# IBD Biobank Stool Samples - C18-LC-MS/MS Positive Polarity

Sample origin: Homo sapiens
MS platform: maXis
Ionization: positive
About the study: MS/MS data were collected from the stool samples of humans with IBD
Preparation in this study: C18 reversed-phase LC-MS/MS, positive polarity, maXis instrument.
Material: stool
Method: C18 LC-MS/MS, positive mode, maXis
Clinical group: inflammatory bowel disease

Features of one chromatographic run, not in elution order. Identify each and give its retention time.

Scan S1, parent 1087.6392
490.292 100 C31H40NO4+
508.303 48 C31H42NO5+
491.294 39
544.322 37
337.252 26 C24H33O+
526.312 23
509.303 13
545.326 12
527.316 11
492.297 8
373.269 7 C19H37N2O5+
598.236 6
694.230 6
843.065 6
567.310 6
403.055 6
117.054 6 C5H9O3+
528.322 5
971.390 5
213.137 5 C14H17N2+
760.166 5
950.367 5
Scan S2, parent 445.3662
165.090 100 C10H13O2+
205.123 35 C13H17O2+
166.095 23
203.110 19
163.150 16
187.149 14 C14H19+
149.096 13 C10H13O+
163.108 13
219.143 13
145.106 13
213.122 13
206.128 12
427.359 11
177.091 11 C11H13O2+
161.130 11
182.087 9
351.172 9
137.100 9
143.090 9
261.192 9
183.035 9
133.100 9 C10H13+
Scan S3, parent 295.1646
136.075 100 C8H10NO+
119.050 21
120.051 18
120.080 13 C8H10N+
137.080 9
91.054 9 C7H7+
121.062 8
119.954 7
98.983 6
161.100 6
112.078 6
148.080 5
274.937 5
147.042 5 C9H7O2+
182.000 5
109.067 5
126.100 5
175.127 5
222.905 5
232.900 5
148.051 5
230.049 5
Scan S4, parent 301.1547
180.102 100 C10H14NO2+
124.075 38 C7H10NO+
120.079 35 C8H10N+
256.098 22 C15H14NO3+ (C2H7N lost)
138.091 20 C8H12NO+
241.095 19 C14H13N2O2+ (C3H8O lost)
181.108 19
228.102 19 C14H14NO2+ (C3H7NO lost)
255.113 17 C15H15N2O2+ (C2H6O lost)
257.126 15 C15H17N2O2+ (C2H4O lost)
211.092 13
121.088 12 C8H11N+•
184.111 12 C13H14N+
209.111 12
210.090 12 C14H12NO+ (C3H9NO2 lost)
130.064 11 C9H8N+
214.086 11 C13H12NO2+ (C4H9NO lost)
134.059 11 C8H8NO+
197.071 11 C12H9N2O+
213.103 11 C13H13N2O+ (C4H8O2 lost)
212.097 11
214.125 10
Scan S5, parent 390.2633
136.040 100 C7H6NO2+
152.034 33 C7H6NO3+
108.044 33 C6H6NO+
372.252 27 C23H34NO3+ (H2O lost)
154.047 22
232.097 22 C13H14NO3+
134.025 19
222.079 16
264.128 13
246.113 12 C14H16NO3+
306.170 12 C17H24NO4+ (C6H12 lost)
153.134 11
107.097 10
204.066 10 C11H10NO3+
345.221 9
162.019 9
105.068 9
390.261 9 precursor
275.145 8
301.102 8
163.004 8
160.074 8 C10H10NO+
Scan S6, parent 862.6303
264.270 100 C18H34N+
520.512 64
265.274 21
521.513 21
282.281 19
502.501 12
252.271 9
844.615 9 C46H86NO12+ (H2O lost)
491.504 9
845.619 8
283.285 7
503.504 6
504.515 5 C34H66NO+
145.048 4
256.266 4
490.505 4
253.272 4
538.508 4
367.220 3
522.522 3 C34H68NO2+
605.072 3
195.158 3
Scan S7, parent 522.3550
184.074 100
104.107 29 C5H14NO+
522.353 27 precursor
124.998 14 C2H6O4P+
233.121 11
504.346 11 C26H51NO6P+ (H2O lost)
185.077 10
258.117 8
90.112 7
140.993 7 C2H6O5P+
339.290 6
104.019 6
166.066 6 C12H8N+
264.149 6
423.720 6
213.167 6
372.224 6
121.099 6
215.029 5
293.211 5
297.132 5
355.223 5 C16H36O6P+
Scan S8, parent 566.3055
566.306 100 precursor
548.294 15 C31H43NNaO6+ (H2O lost)
549.300 10
490.289 7 C29H41NNaO4+ (C2H4O3 lost)
564.264 6
337.249 5
136.038 5 C7H6NO2+
319.240 4
102.065 4
491.293 3
530.286 3
355.263 3 C24H35O2+
107.087 3
338.256 3 C22H35NaO+•
213.168 2
223.145 2
550.298 2
210.127 2 C15H16N+
547.266 2
231.164 2
189.159 2
119.082 2
Scan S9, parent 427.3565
165.091 100 C10H13O2+
205.121 25 C13H17O2+
203.107 23 C13H15O2+
204.109 22
149.094 18
175.115 17
166.092 17
163.113 16
425.283 14
107.085 12 C8H11+
189.124 10
177.092 10 C11H13O2+
191.107 10 C12H15O2+
203.142 9 C14H19O+
213.126 9 C15H17O+
217.122 8 C14H17O2+
411.320 8
102.929 7
219.145 7
232.140 7
164.113 7
324.232 7
Scan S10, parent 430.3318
430.331 100 precursor
128.070 16 C6H10NO2+
273.221 7 C19H29O+
255.209 5 C19H27+
161.133 5 C12H17+
130.063 4
100.076 4 C5H10NO+
133.104 2
159.095 2
145.100 2 C11H13+
412.323 2 C27H42NO2+ (H2O lost)
413.324 2
428.311 2
148.121 2
120.080 2 C8H10N+
152.058 2
121.068 2
162.050 2
164.108 2
178.127 2
121.101 2 C9H13+
131.086 2 C10H11+
Scan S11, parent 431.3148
119.085 100 C9H11+
135.080 92 C9H11O+
133.065 76 C9H9O+
107.084 36 C8H11+
395.296 17 C27H39O2+ (2 H2O lost)
157.101 15 C12H13+
111.044 14 C6H7O2+
153.034 14
281.138 12
95.083 11
120.089 11
289.220 11
134.069 10
147.069 10
135.113 10
121.098 9
201.014 9
413.301 8 C27H41O3+ (H2O lost)
136.086 8
199.108 8
131.013 8
129.054 8 C6H9O3+
Scan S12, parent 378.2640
136.039 100 C7H6NO2+
378.263 72 precursor
360.252 32 C22H34NO3+ (H2O lost)
108.044 12 C6H6NO+
110.061 12 C6H8NO+
154.049 11 C7H8NO3+
248.128 9 C14H18NO3+
123.117 8 C9H15+
234.116 8
334.274 7 C21H36NO2+ (CO2 lost)
137.135 6
138.055 6 C7H8NO2+
262.146 6
164.036 5
335.284 5
118.085 5 C5H12NO2+
361.257 5
109.101 5 C8H13+
95.084 5
151.150 4
152.150 4
137.042 4
Scan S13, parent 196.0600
136.039 100 C7H6NO2+ (C2H4O2 lost)
108.044 58 C6H6NO+ (C3H4O3 lost)
178.050 26 C9H8NO3+ (H2O lost)
109.049 14
131.000 10
179.057 10
109.074 7
152.113 7
113.939 6
134.960 6
89.974 6
177.108 6
135.047 6
154.059 6
121.993 6
153.078 6
152.938 5
138.037 5
148.068 5
185.052 5
113.967 5
126.064 5

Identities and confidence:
S1 (1087.6392): Ion formula C62H91N2O14+; adduct and structure open. Observed at 4.6 min.
Chance of each structure for C31H45NO7 [2M+H]+: CC(CCC(=O)Nc1ccc(O)c(C(=O)O)c1)C1CCC2C3C(O)CC4CC(O)CCC4(C)C3CC(O)C12C (in silico) 18%; something else 82%
S2 (445.3662): Ion formula C29H49O3+; adduct and structure open. Observed at 9.9 min.
S3 (295.1646): C15H23N2O4+; most likely C15H22N2O4 as [M+H]+. No structure assigned. Estimated probability 0.98. Observed at 1.6 min.
S4 (301.1547): Ion formula C17H21N2O3+; adduct and structure open. Another ion of the same compound would help confirm this. Estimated probability 0.93. Observed at 2.9 min.
S5 (390.2633): Ion formula C23H36NO4+; adduct and structure open. Observed at 9.0 min.
S6 (862.6303): Lipid Hex2Cer 18:1;O2/16:0 (C46H87NO13, [M+H]+), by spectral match. Observed at 12.5 min.
S7 (522.3550): Fragments are those of a lysophosphatidylcholine. Mass fits LPC 18:1, C26H52NO7P, as [M+H]+. Observed at 6.6 min.
S8 (566.3055): C31H45NNaO7+; most likely C31H45NO7 as [M+Na]+. No structure assigned. Another ion of the same compound would help confirm this. Observed at 4.5 min.
S9 (427.3565): Ion formula C29H47O2+; adduct and structure open. Estimated probability 0.97. Observed at 9.9 min.
Chance of each structure for C29H46O2 [M+H]+: CC(C)=CCCC(C)=CCCC(C)CCCC1(C)CCc2c(C)c(O)c(C)c(C)c2O1 7%; CC(C)=CCCC(C)CCCC(C)=CCCC1(C)CCc2c(C)c(O)c(C)c(C)c2O1 (in silico) 3%; something else 90%
S10 (430.3318): Ion formula C27H44NO3+; adduct and structure open. Estimated probability 0.95. Observed at 3.1 min.
S11 (431.3148): Ion formula C27H43O4+; adduct and structure open. Estimated probability 0.98. Observed at 5.0 min.
S12 (378.2640): Ion formula C22H36NO4+; adduct and structure open. Likely class: Benzene and substituted derivatives. Observed at 9.1 min.
S13 (196.0600): C9H10NO4+; most likely C9H9NO4 as [M+H]+. No structure assigned. Observed at 1.8 min.
Chance of each structure for C9H9NO4 [M+H]+: N-Acetyl Mesalazine, CC(=O)Nc1ccc(O)c(C(=O)O)c1 36%; 4-acetamidosalicylic acid, CC(=O)Nc1ccc(C(=O)O)c(O)c1 8%; something else 56%
